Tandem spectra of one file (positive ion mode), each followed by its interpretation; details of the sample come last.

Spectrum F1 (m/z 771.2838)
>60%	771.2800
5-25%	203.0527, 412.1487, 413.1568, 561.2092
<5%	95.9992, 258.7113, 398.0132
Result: Main product ions: 561.2092 C30H34NaO9+, 413.1568 C21H26NaO7+, 203.0527 C6H12NaO6+. Likely formula C37H48O16 ([M+Na]+, ion C37H48NaO16+). (p = 0.96). RT 5.0 min.
Structure candidates for C37H48O16 [M+Na]+, most likely first: 11% COc1cc(C(OC2OC(CO)C(O)C(O)C2O)C(CO)Oc2c(OC)cc(C3Oc4c(OC)cc(CCCO)cc4C3CO)cc2OC)ccc1O (in silico); 4% COc1cc(C(O)C(COC2OC(CO)C(O)C(O)C2O)Oc2c(OC)cc(C3Oc4c(OC)cc(CCCO)cc4C3CO)cc2OC)ccc1O (in silico); 3% COc1cc(CC2COC(c3cc(OC)c(OC(CO)C(OC4OC(CO)C(O)C(O)C4O)c4ccc(O)c(OC)c4)c(OC)c3)C2CO)ccc1O (in silico); 82% something else

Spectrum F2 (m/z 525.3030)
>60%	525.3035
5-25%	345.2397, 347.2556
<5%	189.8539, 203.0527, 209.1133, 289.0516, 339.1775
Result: Main product ions: 347.2556 C20H36NaO3+, 345.2397 C20H34NaO3+, 339.1775 C16H28NaO6+, 203.0527 C6H12NaO6+. Likely formula C26H46O9 ([M+Na]+, ion C26H46NaO9+). (p = 0.95). RT 5.1 min.

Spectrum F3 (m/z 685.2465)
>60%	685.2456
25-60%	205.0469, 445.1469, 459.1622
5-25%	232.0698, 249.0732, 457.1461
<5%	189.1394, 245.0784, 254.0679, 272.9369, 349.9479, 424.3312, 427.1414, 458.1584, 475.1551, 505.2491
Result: Likely formula C33H42O14 ([M+Na]+, ion C33H42NaO14+). (p = 0.99). RT 5.1 min.

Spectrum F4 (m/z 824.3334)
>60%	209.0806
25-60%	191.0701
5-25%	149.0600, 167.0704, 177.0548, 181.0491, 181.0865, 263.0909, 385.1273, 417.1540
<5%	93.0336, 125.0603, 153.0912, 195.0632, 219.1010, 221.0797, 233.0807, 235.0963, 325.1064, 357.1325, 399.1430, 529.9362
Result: Likely formula C39H50O18 ([M+NH4]+, ion C39H54NO18+). Class: Lignan glycosides. (p = 0.98). RT 5.1 min.
Structure candidates for C39H50O18 [M+NH4]+, most likely first: 9% COc1cc(C2OCC3C(c4cc(OC)c(OC(CO)C(O)c5cc(OC)c(OC6OC(CO)C(O)C(O)C6O)c(OC)c5)c(OC)c4)OCC23)cc(OC)c1O; 7% COc1cc(C(O)C(CO)Oc2c(OC)cc(C3OCC4C(c5cc(OC)c(OC6OC(CO)C(O)C(O)C6O)c(OC)c5)OCC34)cc2OC)cc(OC)c1O; 84% something else

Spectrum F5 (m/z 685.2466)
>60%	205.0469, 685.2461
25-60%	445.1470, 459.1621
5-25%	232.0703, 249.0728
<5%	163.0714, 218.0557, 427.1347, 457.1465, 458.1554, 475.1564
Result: Likely formula C33H42O14 ([M+Na]+, ion C33H42NaO14+). (p = 0.99). RT 5.1 min.

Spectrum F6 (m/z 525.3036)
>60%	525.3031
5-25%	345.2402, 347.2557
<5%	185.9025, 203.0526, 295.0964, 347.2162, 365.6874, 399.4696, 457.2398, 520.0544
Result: Likely formula C26H46O9 ([M+Na]+, ion C26H46NaO9+). (p = 0.95). RT 5.1 min.

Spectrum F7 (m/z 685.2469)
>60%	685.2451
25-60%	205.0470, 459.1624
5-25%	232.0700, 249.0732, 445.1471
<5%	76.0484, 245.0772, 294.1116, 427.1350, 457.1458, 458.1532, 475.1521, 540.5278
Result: Likely formula C33H42O14 ([M+Na]+, ion C33H42NaO14+). (p = 0.99). RT 5.1 min.

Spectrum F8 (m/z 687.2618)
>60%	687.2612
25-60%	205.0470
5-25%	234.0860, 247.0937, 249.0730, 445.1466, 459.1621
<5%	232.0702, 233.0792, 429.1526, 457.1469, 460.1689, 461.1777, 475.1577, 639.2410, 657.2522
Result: Likely formula C33H44O14 ([M+Na]+, ion C33H44NaO14+). (p = 0.97). RT 5.1 min.

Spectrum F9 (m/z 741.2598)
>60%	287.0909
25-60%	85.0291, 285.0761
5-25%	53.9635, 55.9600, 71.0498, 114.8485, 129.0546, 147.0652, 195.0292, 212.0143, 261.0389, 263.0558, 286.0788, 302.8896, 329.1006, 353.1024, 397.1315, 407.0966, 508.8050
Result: Likely formula C34H44O18 ([M+H]+, ion C34H45O18+). (p = 0.98). RT 5.1 min.
Structure candidates for C34H44O18 [M+H]+, most likely first: 12% COc1ccc(C2CC(=O)c3c(O)cc(OC4OC(COC5OC(C)C(O)C(O)C5O)C(O)C(O)C4OC4OC(C)C(O)C(O)C4O)cc3O2)cc1 (in silico); 88% something else

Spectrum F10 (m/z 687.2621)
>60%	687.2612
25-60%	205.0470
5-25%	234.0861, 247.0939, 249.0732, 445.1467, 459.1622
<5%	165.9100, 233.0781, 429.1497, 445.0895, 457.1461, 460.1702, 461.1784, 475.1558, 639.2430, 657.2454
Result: Likely formula C33H44O14 ([M+Na]+, ion C33H44NaO14+). (p = 0.97). RT 5.2 min.

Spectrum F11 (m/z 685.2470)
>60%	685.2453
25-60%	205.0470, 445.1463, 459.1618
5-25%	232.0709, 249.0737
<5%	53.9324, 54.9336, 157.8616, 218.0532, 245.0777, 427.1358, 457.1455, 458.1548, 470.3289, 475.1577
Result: Likely formula C33H42O14 ([M+Na]+, ion C33H42NaO14+). (p = 0.99). RT 5.2 min.

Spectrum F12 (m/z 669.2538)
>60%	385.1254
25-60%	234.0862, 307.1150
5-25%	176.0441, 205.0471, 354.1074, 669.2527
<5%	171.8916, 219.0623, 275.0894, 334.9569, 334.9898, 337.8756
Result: Not annotated. RT 5.2 min.

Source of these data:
Organism: Pycnanthemum tenuifolium
Acquired on: Orbitrap Fusion
Study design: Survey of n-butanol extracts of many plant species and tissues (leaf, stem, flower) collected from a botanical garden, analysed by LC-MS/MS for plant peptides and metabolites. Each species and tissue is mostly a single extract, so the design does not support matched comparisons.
Setting: botanical garden, adult live plants
Material: stem
Dataset: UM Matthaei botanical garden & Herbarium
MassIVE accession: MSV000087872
